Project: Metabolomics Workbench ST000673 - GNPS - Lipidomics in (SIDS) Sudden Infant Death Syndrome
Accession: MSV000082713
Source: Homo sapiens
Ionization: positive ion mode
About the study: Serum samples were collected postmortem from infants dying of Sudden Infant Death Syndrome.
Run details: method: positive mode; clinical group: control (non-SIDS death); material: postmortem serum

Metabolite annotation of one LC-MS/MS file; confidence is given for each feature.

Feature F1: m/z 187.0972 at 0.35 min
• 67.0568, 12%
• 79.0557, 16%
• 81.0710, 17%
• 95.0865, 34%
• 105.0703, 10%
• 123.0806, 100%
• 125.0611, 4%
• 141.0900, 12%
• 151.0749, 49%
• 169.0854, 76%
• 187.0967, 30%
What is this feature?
Likely formula C9H14O4 ([M+H]+, ion C9H15O4+). Estimated probability 0.96.
Annotated peaks: 187.0967 C9H15O4+ (precursor) | 169.0854 C9H13O3+ loss of H2O | 151.0749 C9H11O2+ loss of 2 H2O | 123.0806 C8H11O+ loss of CH2O2 + H2O | 105.0703 C8H9+ loss of CH6O4 | 95.0865 C7H11+ loss of C2H4O4 | 81.0710 C6H9+ loss of C3H6O4
Structure candidates for C9H14O4 [M+H]+, most likely first: 3-(7-oxooxepan-2-yl)propanoic acid, O=C(O)CCC1CCCCC(=O)O1, p=6% | none of these, p=94%

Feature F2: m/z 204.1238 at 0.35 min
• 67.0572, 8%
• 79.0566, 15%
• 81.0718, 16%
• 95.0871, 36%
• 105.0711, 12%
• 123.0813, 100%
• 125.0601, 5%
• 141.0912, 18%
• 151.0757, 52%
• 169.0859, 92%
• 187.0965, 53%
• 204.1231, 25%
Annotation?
Likely formula C9H14O4 ([M+NH4]+, ion C9H18NO4+). Estimated probability 0.97.
Annotated peaks: 204.1231 C9H18NO4+ (precursor) | 187.0965 C9H15O4+ loss of NH3 | 169.0859 C9H13O3+ loss of H2O + NH3 | 151.0757 C9H11O2+ loss of 2 H2O + NH3 | 141.0912 C8H13O2+ loss of CH5NO2 | 125.0601 C7H9O2+ loss of C2H9NO2 | 123.0813 C8H11O+ loss of CH7NO3

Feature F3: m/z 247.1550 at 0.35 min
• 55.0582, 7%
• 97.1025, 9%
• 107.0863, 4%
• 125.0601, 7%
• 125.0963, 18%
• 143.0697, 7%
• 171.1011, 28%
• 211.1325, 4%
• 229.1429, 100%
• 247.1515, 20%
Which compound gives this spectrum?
Likely formula C12H22O5 ([M+H]+, ion C12H23O5+). Estimated probability 0.94.
Annotated peaks: 247.1515 C12H23O5+ (precursor) | 229.1429 C12H21O4+ loss of H2O | 211.1325 C12H19O3+ loss of 2 H2O | 171.1011 C9H15O3+ loss of C3H8O2 | 143.0697 C7H11O3+ loss of C5H12O2 | 125.0963 C8H13O+ loss of C4H10O4 | 125.0601 C7H9O2+ loss of C5H14O3 | 107.0863 C8H11+ loss of C4H12O5
Structure candidates for C12H22O5 [M+H]+, most likely first: 9-(3-hydroxypropoxy)-9-oxononanoic acid, O=C(O)CCCCCCCC(=O)OCCCO, p=49% | 9-(2-hydroxypropoxy)-9-oxononanoic acid, CC(O)COC(=O)CCCCCCCC(=O)O, p=15% | 9-(1-hydroxypropan-2-yloxy)-9-oxononanoic acid, CC(CO)OC(=O)CCCCCCCC(=O)O, p=4% | none of these, p=32%

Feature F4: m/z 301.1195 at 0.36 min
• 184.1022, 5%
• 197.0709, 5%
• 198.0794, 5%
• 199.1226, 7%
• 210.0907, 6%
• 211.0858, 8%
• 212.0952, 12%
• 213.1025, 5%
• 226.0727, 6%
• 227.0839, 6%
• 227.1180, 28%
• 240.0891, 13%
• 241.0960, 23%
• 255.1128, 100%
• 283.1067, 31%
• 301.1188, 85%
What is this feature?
Likely formula C16H16N2O4 ([M+H]+, ion C16H17N2O4+). Estimated probability 0.91.
Annotated peaks: 301.1188 C16H17N2O4+ (precursor) | 283.1067 C16H15N2O3+ loss of H2O | 255.1128 C15H15N2O2+ loss of CH2O2 | 241.0960 C14H13N2O2+ loss of C2H4O2 | 240.0891 C14H12N2O2+• | 227.1180 C14H15N2O+ loss of C2H2O3 | 213.1025 C13H13N2O+ loss of C3H4O3 | 212.0952 C13H12N2O+• | 211.0858 C13H11N2O+ loss of C3H6O3 | 210.0907 C14H12NO+ loss of C2H5NO3 | 199.1226 C13H15N2+ loss of C3H2O4 | 197.0709 C12H9N2O+ loss of C4H8O3

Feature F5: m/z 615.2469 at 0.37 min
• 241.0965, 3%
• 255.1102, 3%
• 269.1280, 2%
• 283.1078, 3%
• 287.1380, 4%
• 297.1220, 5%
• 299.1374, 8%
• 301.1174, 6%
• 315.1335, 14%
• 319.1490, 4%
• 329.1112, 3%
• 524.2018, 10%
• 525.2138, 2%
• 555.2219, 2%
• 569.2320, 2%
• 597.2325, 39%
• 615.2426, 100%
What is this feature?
Likely formula C33H34N4O8 ([M+H]+, ion C33H35N4O8+). Likely class: Tetrapyrroles and derivatives. Estimated probability 0.94.
Annotated peaks: 615.2426 C33H35N4O8+ (precursor) | 597.2325 C33H33N4O7+ loss of H2O | 555.2219 C31H31N4O6+ loss of C2H4O2 | 525.2138 C30H29N4O5+ loss of C3H6O3 | 524.2018 C27H30N3O8+ loss of C6H5N | 315.1335 C17H19N2O4+ | 301.1174 C16H17N2O4+ | 299.1374 C17H19N2O3+ | 297.1220 C17H17N2O3+ | 287.1380 C16H19N2O3+ | 283.1078 C16H15N2O3+ | 269.1280 C16H17N2O2+ | 241.0965 C14H13N2O2+

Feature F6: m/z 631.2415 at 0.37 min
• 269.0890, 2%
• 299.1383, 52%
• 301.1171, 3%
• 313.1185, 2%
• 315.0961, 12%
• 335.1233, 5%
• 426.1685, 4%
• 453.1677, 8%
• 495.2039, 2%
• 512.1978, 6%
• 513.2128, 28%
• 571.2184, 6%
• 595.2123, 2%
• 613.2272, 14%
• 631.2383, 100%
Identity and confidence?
Likely formula C33H34N4O9 ([M+H]+, ion C33H35N4O9+). Likely class: Tetrapyrroles and derivatives. Estimated probability 0.90.
Annotated peaks: 631.2383 C33H35N4O9+ (precursor) | 613.2272 C33H33N4O8+ loss of H2O | 571.2184 C31H31N4O7+ loss of C2H4O2 | 512.1978 C30H28N2O6+• | 335.1233 C16H19N2O6+ | 315.0961 C16H15N2O5+ | 313.1185 C17H17N2O4+ | 301.1171 C16H17N2O4+ | 299.1383 C17H19N2O3+ | 269.0890 C10H13N4O5+
Structure candidates for C33H34N4O9 [M+H]+, most likely first: Cc1c(C=C2NC(=O)C(C3CO3)=C2C(=O)O)[nH]c(CC2=C(CCC(=O)O)C3(C)CC=C4C(=CC3=N2)NC(=O)C4C)c1CCC(=O)O (in silico), p=11% | CC(=O)C1=C(C)C(=O)NC1=Cc1[nH]c(C=C2N=C(C=C3NC(=O)C(CC(=O)O)=C3C)C(C)=C2CCC(=O)O)c(CCC(=O)O)c1C (in silico), p=3% | none of these, p=86%

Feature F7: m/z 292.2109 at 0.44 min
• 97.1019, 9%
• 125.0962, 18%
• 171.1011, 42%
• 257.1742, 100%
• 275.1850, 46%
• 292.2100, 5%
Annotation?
Composition C14H30NO5+; not identified further. Estimated probability 0.99.
Annotated peaks: 292.2100 C14H30NO5+ (precursor) | 275.1850 C14H27O5+ loss of NH3 | 257.1742 C14H25O4+ loss of H2O + NH3 | 125.0962 C8H13O+ loss of C6H17NO4 | 97.1019 C7H13+ loss of C7H17NO5

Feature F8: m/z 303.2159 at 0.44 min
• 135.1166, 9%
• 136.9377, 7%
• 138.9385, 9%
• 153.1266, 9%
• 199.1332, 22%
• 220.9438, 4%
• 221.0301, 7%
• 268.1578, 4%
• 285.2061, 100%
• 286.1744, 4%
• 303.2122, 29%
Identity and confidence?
Likely formula C16H30O5 ([M+H]+, ion C16H31O5+). Estimated probability 0.98.
Annotated peaks: 285.2061 C16H29O4+ loss of H2O | 199.1332 C11H19O3+ loss of C5H12O2 | 153.1266 C10H17O+ loss of C6H14O4 | 135.1166 C10H15+ loss of C6H16O5

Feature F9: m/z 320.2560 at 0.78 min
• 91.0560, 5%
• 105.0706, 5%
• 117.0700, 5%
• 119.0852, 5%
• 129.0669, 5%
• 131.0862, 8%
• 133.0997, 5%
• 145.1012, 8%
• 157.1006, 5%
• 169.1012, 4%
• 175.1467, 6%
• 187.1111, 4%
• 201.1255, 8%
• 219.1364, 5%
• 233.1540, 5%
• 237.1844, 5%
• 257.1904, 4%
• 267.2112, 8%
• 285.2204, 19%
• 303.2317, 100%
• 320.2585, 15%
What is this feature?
Composition C20H34NO2+; not identified further. Estimated probability 1.00.
Annotated peaks: 320.2585 C20H34NO2+ (precursor) | 303.2317 C20H31O2+ loss of NH3 | 285.2204 C20H29O+ loss of H2O + NH3 | 267.2112 C20H27+ loss of 2 H2O + NH3 | 257.1904 C18H25O+ loss of C2H9NO | 237.1844 C15H25O2+ loss of C5H9N | 233.1540 C15H21O2+ loss of C5H13N | 169.1012 C13H13+ loss of C7H21NO2 | 157.1006 C12H13+ loss of C8H21NO2 | 145.1012 C11H13+ loss of C9H21NO2 | 131.0862 C10H11+ loss of C10H23NO2 | 119.0852 C9H11+ | 117.0700 C9H9+ | 105.0706 C8H9+

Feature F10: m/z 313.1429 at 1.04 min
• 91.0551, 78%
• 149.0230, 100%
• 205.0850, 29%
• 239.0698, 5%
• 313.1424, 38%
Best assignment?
Composition C19H21O4+; not identified further. Estimated probability 1.00.
Annotated peaks: 313.1424 C19H21O4+ (precursor) | 239.0698 C15H11O3+ loss of C4H10O | 205.0850 C12H13O3+ loss of C7H8O | 149.0230 C8H5O3+ loss of C11H16O | 91.0551 C7H7+

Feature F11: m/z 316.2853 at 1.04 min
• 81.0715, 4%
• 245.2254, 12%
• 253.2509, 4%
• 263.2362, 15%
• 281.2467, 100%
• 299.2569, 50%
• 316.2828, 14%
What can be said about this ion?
Composition C18H38NO3+; not identified further. Likely class: Fatty Acyls. Estimated probability 1.00.
Annotated peaks: 316.2828 C18H38NO3+ (precursor) | 299.2569 C18H35O3+ loss of NH3 | 281.2467 C18H33O2+ loss of H2O + NH3 | 263.2362 C18H31O+ loss of 2 H2O + NH3 | 245.2254 C18H29+ loss of H9NO3

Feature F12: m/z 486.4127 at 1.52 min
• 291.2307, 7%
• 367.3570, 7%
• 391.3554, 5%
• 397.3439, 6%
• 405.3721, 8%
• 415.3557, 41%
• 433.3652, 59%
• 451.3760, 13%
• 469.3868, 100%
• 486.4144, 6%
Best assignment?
C28H56NO5+ fits the precursor and fragments; [M+NH4]+ of C28H52O5. Structure not assigned.
Annotated peaks: 486.4144 C28H56NO5+ (precursor) | 469.3868 C28H53O5+ loss of NH3 | 451.3760 C28H51O4+ loss of H2O + NH3 | 433.3652 C28H49O3+ loss of 2 H2O + NH3 | 415.3557 C28H47O2+ loss of H9NO3 | 405.3721 C27H49O2+ loss of CH7NO3 | 391.3554 C26H47O2+ loss of C2H9NO3 | 367.3570 C24H47O2+ loss of C4H9NO3
